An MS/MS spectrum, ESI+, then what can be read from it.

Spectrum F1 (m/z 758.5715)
m/z 758.569 (I=276) "C42H81NO8P+ (precursor)"
m/z 756.992 (I=105)
m/z 756.498 (I=113)
m/z 623.509 (I=296) "C41H67O4+"
m/z 185.080 (I=38)
m/z 184.073 (I=1000) "C5H15NO4P+"
-> Level 3: PC 34:2 | C42H80NO8P | [M+H]+. tR 655 s.

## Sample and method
MS platform: maXis
Run type: pooled QC
Title: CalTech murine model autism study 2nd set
